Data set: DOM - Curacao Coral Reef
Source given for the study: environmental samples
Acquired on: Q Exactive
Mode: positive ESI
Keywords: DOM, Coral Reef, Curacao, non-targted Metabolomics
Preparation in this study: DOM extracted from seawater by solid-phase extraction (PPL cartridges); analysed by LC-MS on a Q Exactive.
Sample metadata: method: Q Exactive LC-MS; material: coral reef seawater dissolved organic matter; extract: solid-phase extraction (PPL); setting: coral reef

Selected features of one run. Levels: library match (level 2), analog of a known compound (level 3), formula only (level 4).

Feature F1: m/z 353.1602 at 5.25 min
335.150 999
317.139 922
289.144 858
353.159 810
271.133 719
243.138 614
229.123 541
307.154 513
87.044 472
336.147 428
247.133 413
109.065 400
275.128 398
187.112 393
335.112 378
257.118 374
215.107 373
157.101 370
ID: The ion is C18H25O7+.

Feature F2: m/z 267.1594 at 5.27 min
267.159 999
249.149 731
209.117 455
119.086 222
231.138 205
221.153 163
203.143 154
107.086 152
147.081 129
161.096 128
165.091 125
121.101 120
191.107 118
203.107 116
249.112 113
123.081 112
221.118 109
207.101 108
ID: Level 3: related to the [M+H]+ ion of parthenolide, C=C1C(=O)OC2C1CCC(C)=CCCC1(C)OC21, with +H2O (+18.0106 Da). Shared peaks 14, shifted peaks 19. Ion formula C15H23O4+. Suggests water added: a hydrated form, or a less dehydrated ion of the same compound. Treat the relationship as a lead only.

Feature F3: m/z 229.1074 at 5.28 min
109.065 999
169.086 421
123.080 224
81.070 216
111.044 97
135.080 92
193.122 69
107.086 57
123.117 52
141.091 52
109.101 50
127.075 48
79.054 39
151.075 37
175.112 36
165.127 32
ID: Ion C11H17O5+, likely [M+H]+ of C11H16O5; structure open.

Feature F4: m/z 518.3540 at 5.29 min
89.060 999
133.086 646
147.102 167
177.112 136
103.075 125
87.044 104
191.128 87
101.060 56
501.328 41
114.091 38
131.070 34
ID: Ion C23H52NO11+, likely [M+NH4]+ of C23H48O11; structure open. Class: Organooxygen compounds.

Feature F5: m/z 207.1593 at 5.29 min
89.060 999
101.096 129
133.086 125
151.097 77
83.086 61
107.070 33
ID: The ion is C10H23O4+.

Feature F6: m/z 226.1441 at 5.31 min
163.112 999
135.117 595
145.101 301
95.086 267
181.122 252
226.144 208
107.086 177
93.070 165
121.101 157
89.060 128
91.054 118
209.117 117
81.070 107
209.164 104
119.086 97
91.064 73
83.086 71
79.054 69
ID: The ion is C12H20NO3+.

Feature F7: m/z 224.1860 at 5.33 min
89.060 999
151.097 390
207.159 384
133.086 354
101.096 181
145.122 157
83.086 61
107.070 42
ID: Triethylene glycol monobutyl ether, CCCCOCCOCCOCCO; C10H22O4, [M+NH4]+. No standard was run. Class: Organooxygen compounds.
Ranked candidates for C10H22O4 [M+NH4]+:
  Triethylene glycol monobutyl ether, CCCCOCCOCCOCCO: 96%
  something else: 4%

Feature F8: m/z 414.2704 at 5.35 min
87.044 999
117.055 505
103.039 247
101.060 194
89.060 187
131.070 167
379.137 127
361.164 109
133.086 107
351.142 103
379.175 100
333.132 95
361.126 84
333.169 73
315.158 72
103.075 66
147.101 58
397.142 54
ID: Ion C18H40NO9+, likely [M+NH4]+ of C18H36O9; structure open.
Ranked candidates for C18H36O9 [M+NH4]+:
  CCOCCOCCOCCOCCOCCOCCOCCC(=O)OC: 10%
  CCOC(=O)CCOCCOCCOCCOCCOCCOCCOC: 5%
  CC(C)(C)OC(=O)COCCOCCOCCOCCOCCOCCO: 3%
  something else: 82%

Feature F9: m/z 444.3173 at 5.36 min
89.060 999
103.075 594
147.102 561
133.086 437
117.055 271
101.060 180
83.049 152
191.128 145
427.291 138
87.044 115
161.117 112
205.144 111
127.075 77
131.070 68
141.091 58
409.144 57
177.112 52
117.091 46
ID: Ion C20H46NO9+, likely [M+NH4]+ of C20H42O9; structure open. Class: Organooxygen compounds.

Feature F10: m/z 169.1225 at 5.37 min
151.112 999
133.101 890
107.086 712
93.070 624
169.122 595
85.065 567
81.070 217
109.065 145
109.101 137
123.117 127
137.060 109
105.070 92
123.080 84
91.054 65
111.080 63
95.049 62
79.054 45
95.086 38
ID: The ion is C10H17O2+. Class: Lactones.

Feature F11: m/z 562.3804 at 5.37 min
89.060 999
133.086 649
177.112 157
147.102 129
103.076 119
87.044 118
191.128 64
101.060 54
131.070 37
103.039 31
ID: Ion C25H56NO12+, likely [M+NH4]+ of C25H52O12; structure open. Class: Organooxygen compounds.
Ranked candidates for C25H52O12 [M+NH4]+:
  CC(C)OCCOCCOCCOCCOCCOCCOCCOCCOCCOCCOCCO: 6%
  CCOCCOCCOCCOCCOCCOCCOCCOCCOCCOCCOCCOC: 5%
  CC(COCCOCCOCCOCCOCCO)OCC(C)OCC(C)OCCOCCOCCO (in silico): 4%
  something else: 85%

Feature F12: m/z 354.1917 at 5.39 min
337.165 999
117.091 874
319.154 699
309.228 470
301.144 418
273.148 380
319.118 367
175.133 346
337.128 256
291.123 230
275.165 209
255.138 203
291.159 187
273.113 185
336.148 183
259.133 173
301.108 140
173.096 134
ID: The ion is C18H28NO6+.

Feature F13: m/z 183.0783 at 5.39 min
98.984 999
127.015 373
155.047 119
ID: Triethyl phosphate, CCOP(=O)(OCC)OCC; C6H15O4P, [M+H]+. No standard was run.
Ranked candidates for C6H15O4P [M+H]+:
  Triethyl phosphate, CCOP(=O)(OCC)OCC: 98%
  something else: 2%

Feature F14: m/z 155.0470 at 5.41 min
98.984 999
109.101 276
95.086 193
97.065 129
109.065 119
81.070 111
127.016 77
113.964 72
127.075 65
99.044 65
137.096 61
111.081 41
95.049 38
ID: The ion is C4H12O4P+. Possibly formed in the source.

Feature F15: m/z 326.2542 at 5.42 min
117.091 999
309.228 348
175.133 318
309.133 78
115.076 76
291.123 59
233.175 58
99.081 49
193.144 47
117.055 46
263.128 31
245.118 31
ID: Ion C15H36NO6+, likely [M+NH4]+ of C15H32O6; structure open. Class: Organooxygen compounds.

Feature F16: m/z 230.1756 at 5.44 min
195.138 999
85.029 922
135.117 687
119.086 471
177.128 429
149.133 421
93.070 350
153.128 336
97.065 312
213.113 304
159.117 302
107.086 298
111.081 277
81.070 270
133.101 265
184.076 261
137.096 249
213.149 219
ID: Ion C12H24NO3+, likely [M+NH4]+ of C12H20O3; structure open.

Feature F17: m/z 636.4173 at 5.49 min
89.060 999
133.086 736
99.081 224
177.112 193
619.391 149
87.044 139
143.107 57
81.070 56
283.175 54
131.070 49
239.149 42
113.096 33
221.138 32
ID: Ion C28H62NO14+, likely [M+NH4]+ of C28H58O14; structure open.

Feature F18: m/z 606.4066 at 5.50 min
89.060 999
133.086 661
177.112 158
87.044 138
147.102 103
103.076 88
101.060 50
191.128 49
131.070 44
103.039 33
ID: Ion C27H60NO13+, likely [M+NH4]+ of C27H56O13; structure open. Class: Organooxygen compounds.

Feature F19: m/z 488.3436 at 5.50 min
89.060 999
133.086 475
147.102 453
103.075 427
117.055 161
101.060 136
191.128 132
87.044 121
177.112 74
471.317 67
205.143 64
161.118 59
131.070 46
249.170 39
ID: Ion C22H50NO10+, likely [M+NH4]+ of C22H46O10; structure open. Class: Organooxygen compounds.

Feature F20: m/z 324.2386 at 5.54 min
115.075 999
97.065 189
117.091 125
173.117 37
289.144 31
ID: Ion C15H34NO6+, likely [M+NH4]+ of C15H30O6; structure open.

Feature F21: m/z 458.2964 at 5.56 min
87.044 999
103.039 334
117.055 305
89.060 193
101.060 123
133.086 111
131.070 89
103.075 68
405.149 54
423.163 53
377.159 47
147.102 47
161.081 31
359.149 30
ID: Ion C20H44NO10+, likely [M+NH4]+ of C20H40O10; structure open. Class: Carboxylic acids and derivatives.
Ranked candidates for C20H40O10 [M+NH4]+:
  CCOC(=O)CCOCCOCCOCCOCCOCCOCCOCCOC: 8%
  CCOCCOCCOCCOCCOCCOCCOCCOCCC(=O)OC: 8%
  something else: 84%

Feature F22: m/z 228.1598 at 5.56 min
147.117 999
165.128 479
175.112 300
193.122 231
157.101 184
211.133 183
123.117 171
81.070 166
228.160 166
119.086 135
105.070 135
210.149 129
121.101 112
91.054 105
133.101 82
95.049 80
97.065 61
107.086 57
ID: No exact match. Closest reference: a known compound, NC(CCCCCC(=O)O)CCCCC(=O)O ([M+H]+ 246.1700), shifted by -18.0106 (-H2O). (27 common, 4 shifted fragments) That gives C12H22NO3+. Likely change: water lost: an anhydro form, or an in-source dehydration ion of the same compound. The link is tentative.

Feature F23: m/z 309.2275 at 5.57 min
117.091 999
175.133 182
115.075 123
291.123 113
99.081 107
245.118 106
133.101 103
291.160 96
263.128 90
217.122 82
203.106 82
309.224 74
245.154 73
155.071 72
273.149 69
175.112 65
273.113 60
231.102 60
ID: Ion C15H33O6+, likely [M+H]+ of C15H32O6; structure open.

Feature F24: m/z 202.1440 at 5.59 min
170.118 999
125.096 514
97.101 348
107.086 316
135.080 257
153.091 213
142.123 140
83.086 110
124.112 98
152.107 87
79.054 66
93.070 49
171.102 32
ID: The ion is C10H20NO3+. Class: Fatty Acyls.

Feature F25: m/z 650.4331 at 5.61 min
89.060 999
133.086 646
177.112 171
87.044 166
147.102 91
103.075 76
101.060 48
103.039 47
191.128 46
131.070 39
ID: Ion C29H64NO14+, likely [M+NH4]+ of C29H60O14; structure open.

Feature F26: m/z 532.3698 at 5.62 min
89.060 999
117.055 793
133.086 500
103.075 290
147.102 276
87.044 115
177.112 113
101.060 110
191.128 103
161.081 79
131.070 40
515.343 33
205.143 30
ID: Ion C24H54NO11+, likely [M+NH4]+ of C24H50O11; structure open.
Ranked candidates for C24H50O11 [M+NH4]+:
  COCCOCCOCCOCCOCCOCCOCCOCCOCCOCCOC(C)C: 11%
  something else: 89%

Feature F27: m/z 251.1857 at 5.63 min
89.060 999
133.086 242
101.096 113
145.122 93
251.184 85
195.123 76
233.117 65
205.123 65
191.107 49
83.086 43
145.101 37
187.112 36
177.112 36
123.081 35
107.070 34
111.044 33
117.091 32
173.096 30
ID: C12H26O5, [M+H]+: Tetraethyleneglycol monobutyl ether or an isomer (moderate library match). CCCCOCCOCCOCCOCCO

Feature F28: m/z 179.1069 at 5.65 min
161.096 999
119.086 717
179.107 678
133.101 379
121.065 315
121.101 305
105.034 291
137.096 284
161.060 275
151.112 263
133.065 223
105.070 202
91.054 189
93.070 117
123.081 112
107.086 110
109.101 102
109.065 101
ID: The ion is C11H15O2+.

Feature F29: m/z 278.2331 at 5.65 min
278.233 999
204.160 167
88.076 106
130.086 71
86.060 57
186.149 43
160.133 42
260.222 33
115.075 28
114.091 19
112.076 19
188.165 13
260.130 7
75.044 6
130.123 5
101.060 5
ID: Ion C14H32NO4+, likely [M+H]+ of C14H31NO4; structure open.
Ranked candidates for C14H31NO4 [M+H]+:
  1-butoxy-3-[(3-butoxy-2-hydroxypropyl)amino]propan-2-ol, CCCCOCC(O)CNCC(O)COCCCC: 44%
  something else: 56%
